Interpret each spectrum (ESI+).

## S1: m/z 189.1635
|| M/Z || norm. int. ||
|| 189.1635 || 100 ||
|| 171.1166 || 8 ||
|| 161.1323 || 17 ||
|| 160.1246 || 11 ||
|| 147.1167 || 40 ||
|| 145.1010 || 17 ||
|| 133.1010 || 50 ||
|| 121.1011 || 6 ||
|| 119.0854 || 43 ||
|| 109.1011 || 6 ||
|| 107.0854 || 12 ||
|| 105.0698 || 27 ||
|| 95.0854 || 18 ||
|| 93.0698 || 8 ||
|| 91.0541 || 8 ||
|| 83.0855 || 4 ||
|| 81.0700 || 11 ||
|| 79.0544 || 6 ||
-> Ion formula C14H21+; adduct and structure open. Elutes at 466 s.

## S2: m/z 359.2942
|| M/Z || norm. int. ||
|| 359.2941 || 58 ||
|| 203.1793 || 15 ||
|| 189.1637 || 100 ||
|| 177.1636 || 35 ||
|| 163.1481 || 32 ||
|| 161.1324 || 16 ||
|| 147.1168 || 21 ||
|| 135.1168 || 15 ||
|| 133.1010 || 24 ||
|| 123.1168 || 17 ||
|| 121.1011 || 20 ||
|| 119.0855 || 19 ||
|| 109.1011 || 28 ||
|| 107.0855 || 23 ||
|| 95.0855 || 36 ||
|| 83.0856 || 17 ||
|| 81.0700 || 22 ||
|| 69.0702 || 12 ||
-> Ion formula C24H39O2+; adduct and structure open. Class: Steroids and steroid derivatives. Elutes at 489 s.

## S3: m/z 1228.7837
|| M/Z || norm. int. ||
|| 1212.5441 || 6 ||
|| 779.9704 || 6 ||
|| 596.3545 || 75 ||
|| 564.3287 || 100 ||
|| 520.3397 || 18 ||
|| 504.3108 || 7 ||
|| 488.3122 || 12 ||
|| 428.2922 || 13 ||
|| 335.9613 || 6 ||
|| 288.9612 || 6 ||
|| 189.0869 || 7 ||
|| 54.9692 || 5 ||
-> Unknown. Elutes at 477 s.

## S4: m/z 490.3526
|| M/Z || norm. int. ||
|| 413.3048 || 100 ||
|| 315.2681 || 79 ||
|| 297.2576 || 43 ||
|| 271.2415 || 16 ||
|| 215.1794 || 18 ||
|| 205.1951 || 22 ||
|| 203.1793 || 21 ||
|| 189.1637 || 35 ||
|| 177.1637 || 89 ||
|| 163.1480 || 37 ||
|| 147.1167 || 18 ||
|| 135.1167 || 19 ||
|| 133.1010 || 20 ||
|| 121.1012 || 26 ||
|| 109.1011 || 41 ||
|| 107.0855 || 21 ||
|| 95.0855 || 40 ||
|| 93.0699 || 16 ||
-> Ion formula C29H48NO5+; adduct and structure open. Elutes at 476 s.

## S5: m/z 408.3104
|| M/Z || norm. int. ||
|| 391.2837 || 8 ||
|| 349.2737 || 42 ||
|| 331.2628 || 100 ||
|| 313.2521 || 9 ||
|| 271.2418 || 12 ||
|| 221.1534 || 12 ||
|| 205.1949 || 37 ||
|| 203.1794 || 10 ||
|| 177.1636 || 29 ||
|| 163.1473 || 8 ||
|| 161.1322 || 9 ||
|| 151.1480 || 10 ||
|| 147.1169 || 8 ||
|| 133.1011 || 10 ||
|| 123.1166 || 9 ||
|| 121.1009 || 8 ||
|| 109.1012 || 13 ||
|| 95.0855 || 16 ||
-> C24H42NO4+; most likely C24H38O4 as [M+NH4]+. No structure assigned. Elutes at 466 s.

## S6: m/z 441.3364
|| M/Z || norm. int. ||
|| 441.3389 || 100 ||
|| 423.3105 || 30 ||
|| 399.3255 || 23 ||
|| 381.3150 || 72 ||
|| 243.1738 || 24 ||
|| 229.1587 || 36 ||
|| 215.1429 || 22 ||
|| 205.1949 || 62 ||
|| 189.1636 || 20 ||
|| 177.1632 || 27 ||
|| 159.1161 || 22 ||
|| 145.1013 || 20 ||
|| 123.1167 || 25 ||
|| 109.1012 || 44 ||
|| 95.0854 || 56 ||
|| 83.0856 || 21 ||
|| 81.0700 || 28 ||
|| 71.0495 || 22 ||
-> Unknown. Elutes at 488 s.

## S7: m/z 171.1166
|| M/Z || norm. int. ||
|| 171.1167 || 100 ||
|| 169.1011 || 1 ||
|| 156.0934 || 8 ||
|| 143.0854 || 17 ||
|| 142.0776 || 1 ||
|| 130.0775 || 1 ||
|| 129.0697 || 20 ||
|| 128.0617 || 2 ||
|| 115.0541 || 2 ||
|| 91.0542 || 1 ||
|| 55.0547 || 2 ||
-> Ion formula C13H15+; adduct and structure open. Elutes at 464 s.

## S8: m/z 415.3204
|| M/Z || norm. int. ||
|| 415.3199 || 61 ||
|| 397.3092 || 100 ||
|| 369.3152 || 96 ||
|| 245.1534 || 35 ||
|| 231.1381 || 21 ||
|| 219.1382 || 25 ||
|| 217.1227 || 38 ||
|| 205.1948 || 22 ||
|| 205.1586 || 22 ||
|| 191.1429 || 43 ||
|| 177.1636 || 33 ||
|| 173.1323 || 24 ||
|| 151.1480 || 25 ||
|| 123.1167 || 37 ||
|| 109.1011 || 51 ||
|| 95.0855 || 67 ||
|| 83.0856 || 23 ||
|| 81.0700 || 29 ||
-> Ion formula C27H43O3+; adduct and structure open. Elutes at 485 s.

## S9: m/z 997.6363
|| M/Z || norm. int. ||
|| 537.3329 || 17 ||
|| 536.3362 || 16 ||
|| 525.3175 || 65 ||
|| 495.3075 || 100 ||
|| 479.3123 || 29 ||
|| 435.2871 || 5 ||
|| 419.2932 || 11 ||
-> No annotation. Elutes at 482 s.

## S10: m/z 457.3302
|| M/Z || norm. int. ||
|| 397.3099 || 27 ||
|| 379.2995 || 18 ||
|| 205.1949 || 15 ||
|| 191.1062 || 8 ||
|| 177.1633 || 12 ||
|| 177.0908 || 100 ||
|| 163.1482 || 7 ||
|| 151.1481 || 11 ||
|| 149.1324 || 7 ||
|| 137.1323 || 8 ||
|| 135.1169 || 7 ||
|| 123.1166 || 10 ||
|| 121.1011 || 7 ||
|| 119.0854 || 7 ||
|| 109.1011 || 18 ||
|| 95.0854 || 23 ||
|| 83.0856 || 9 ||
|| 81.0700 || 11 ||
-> Ion formula C29H45O4+; adduct and structure open. Class: Prenol lipids. Elutes at 482 s.

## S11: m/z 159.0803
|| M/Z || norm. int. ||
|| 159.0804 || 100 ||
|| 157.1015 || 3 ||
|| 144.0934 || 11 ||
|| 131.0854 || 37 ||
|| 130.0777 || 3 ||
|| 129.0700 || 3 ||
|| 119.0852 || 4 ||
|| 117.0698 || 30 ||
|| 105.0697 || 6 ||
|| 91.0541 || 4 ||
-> Ion formula C11H11O+; adduct and structure open. Elutes at 464 s.

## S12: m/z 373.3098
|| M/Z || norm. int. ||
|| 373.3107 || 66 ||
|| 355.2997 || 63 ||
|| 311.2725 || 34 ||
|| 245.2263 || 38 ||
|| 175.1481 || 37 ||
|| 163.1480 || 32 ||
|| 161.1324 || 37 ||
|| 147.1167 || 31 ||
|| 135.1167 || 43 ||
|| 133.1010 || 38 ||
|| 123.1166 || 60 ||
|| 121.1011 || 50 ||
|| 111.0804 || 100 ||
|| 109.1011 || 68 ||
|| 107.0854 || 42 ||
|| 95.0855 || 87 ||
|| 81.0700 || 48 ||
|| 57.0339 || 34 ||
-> Ion formula C25H41O2+; adduct and structure open. Elutes at 465 s.

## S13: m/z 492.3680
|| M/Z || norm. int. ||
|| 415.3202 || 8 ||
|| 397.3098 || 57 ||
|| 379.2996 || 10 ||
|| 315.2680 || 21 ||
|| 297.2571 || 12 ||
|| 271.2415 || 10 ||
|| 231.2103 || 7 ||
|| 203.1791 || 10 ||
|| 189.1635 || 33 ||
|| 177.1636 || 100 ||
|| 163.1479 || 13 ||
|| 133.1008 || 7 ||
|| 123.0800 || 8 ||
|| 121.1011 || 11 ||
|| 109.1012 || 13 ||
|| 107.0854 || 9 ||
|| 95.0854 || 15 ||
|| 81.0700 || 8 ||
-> Ion formula C29H50NO5+; adduct and structure open. Elutes at 465 s.

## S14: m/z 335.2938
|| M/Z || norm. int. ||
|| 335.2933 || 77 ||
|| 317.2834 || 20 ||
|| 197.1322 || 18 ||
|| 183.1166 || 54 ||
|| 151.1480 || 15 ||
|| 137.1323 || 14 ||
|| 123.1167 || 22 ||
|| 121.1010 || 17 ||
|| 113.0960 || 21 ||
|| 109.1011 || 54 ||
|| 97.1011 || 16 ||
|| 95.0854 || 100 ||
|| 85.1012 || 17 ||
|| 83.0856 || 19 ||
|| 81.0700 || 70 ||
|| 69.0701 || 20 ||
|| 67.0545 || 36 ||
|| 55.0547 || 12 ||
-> Ion formula C22H39O2+; adduct and structure open. Elutes at 480 s.

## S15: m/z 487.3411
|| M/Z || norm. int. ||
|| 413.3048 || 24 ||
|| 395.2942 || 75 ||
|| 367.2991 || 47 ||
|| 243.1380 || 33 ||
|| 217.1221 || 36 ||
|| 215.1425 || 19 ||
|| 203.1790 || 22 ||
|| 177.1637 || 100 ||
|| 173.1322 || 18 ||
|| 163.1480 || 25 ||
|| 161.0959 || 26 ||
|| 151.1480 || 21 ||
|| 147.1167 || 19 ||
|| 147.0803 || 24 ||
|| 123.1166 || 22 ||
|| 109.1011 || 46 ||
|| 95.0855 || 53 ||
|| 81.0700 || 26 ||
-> Ion formula C30H47O5+; adduct and structure open. Elutes at 465 s.

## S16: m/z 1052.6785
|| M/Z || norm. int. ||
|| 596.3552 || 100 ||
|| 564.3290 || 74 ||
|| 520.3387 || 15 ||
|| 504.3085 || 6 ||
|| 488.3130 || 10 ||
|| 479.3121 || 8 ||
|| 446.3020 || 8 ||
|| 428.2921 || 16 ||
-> No annotation. Elutes at 473 s.

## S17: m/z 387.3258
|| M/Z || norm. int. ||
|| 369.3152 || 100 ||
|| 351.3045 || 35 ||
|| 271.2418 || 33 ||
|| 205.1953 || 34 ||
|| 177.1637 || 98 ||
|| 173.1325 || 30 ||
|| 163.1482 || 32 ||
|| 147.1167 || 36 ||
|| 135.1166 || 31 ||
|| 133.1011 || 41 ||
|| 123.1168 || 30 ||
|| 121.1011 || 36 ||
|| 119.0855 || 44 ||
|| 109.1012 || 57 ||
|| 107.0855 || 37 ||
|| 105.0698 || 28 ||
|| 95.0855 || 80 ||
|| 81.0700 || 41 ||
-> Ion formula C26H43O2+; adduct and structure open. Elutes at 470 s.

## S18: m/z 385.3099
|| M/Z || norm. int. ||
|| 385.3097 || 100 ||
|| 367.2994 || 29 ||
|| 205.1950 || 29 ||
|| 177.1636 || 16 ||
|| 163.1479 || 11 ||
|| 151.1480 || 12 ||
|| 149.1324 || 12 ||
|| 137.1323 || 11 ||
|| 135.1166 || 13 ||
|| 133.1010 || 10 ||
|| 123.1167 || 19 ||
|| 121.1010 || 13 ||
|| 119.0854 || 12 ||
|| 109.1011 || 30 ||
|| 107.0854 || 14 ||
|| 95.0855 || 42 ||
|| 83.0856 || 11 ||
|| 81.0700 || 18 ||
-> Ion formula C26H41O2+; adduct and structure open. Elutes at 474 s.

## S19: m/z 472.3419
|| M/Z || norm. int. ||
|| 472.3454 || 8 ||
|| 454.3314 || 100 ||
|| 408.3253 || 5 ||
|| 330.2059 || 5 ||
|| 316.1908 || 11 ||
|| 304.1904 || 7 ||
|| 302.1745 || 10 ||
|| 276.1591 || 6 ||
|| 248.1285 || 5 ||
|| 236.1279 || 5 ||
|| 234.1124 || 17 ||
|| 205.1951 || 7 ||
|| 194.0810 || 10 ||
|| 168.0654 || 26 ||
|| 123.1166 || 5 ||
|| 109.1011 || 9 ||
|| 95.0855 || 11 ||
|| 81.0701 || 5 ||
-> Ion formula C29H46NO4+; adduct and structure open. Elutes at 475 s.

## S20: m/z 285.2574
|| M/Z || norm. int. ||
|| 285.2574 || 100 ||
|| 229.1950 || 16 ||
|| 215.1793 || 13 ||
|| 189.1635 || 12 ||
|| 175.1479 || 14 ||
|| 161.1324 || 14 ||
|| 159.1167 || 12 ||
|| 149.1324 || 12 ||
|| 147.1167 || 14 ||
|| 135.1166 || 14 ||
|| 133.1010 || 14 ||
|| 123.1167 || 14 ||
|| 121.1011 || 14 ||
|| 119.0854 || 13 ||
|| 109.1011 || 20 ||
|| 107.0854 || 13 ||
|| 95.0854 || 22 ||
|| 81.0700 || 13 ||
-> Ion formula C21H33+; adduct and structure open. Class: Steroids and steroid derivatives. Elutes at 487 s.

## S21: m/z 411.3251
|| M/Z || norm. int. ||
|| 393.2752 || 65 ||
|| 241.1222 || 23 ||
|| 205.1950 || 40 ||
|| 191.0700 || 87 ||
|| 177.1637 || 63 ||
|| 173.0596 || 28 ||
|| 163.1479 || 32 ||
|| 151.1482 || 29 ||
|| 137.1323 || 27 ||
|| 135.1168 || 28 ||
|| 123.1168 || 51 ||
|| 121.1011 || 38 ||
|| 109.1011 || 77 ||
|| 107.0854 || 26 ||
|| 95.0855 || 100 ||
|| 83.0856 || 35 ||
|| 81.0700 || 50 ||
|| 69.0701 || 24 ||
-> Ion formula C28H43O2+; adduct and structure open. Elutes at 489 s.

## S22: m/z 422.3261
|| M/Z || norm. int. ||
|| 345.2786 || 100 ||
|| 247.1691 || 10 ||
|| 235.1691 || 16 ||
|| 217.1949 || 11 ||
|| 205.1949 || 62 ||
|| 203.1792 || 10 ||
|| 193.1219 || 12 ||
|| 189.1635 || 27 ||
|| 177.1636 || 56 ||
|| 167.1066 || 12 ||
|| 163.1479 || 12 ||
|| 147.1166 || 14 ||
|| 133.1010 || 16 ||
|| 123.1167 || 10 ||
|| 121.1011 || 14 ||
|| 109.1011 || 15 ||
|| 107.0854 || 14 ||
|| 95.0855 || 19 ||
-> Ion formula C25H44NO4+; adduct and structure open. Elutes at 464 s.

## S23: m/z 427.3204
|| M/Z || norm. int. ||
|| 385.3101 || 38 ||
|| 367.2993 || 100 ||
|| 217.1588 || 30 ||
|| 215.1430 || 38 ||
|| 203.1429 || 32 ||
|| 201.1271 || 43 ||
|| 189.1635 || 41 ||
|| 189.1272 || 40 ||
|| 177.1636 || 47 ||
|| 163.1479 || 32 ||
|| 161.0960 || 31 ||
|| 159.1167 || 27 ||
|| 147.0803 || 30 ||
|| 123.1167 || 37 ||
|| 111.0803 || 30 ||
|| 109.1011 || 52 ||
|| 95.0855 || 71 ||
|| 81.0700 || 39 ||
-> Ion formula C28H43O3+; adduct and structure open. Elutes at 474 s.

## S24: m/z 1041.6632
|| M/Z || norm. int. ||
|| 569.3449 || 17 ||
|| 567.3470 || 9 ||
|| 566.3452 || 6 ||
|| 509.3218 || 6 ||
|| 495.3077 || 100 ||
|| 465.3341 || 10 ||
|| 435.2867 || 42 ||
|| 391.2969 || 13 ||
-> No annotation. Elutes at 467 s.

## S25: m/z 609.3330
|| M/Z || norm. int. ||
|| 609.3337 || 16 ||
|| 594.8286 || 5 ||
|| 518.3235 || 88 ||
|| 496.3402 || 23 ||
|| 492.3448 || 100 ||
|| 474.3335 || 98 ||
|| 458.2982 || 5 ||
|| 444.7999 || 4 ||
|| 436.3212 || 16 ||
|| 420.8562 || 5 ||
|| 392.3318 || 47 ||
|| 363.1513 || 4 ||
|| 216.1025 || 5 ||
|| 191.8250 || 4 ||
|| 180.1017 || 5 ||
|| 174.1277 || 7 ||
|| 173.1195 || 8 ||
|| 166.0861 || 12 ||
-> No annotation. Elutes at 477 s.

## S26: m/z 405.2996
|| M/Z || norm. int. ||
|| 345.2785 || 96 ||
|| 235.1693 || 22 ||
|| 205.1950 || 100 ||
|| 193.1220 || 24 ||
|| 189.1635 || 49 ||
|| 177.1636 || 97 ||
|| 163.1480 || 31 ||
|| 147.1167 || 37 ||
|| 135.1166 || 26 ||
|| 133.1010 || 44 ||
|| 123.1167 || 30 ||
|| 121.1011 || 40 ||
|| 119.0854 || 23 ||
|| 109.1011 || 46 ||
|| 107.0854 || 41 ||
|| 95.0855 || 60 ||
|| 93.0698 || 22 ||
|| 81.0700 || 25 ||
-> Ion formula C25H41O4+; adduct and structure open. Elutes at 465 s.

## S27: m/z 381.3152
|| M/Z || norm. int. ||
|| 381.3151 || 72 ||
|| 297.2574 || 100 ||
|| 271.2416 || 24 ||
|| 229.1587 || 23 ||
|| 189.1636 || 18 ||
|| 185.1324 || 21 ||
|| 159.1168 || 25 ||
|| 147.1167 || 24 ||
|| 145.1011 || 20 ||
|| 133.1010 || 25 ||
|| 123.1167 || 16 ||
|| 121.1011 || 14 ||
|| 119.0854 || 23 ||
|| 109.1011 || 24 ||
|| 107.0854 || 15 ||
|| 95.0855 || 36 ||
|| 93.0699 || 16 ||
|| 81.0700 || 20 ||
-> Ion formula C27H41O+; adduct and structure open. Elutes at 474 s.

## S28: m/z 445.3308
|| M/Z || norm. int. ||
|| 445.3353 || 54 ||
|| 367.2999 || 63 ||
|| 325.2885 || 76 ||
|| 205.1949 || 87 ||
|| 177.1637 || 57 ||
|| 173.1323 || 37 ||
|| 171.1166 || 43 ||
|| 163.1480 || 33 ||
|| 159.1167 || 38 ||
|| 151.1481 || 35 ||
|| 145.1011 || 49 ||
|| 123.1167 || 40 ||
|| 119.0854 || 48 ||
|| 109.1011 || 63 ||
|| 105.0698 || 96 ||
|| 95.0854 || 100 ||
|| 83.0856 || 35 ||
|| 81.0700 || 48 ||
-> Not annotated. Elutes at 467 s.

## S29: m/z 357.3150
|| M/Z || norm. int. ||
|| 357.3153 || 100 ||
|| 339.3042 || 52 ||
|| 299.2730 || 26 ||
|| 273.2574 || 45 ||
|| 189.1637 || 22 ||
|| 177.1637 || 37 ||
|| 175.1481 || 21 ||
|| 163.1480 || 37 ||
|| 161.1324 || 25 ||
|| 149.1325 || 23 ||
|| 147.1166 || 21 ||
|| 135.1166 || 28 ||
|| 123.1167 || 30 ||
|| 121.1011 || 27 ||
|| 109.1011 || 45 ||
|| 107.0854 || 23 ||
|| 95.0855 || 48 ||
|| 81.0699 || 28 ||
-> Ion formula C25H41O+; adduct and structure open. Elutes at 468 s.

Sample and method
Source given for the study: environmental samples
MS platform: Q Exactive
Preparation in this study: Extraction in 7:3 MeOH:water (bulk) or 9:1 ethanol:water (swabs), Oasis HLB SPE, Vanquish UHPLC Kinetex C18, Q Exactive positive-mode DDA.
Study design: Environmental samples from many habitats (soil, sediment, water, plants, animals) contributed to the Earth Microbiome Project were profiled by untargeted LC-MS/MS. The design is a cross-habitat survey without a single intervention; blanks and QC mixes are included.
Method: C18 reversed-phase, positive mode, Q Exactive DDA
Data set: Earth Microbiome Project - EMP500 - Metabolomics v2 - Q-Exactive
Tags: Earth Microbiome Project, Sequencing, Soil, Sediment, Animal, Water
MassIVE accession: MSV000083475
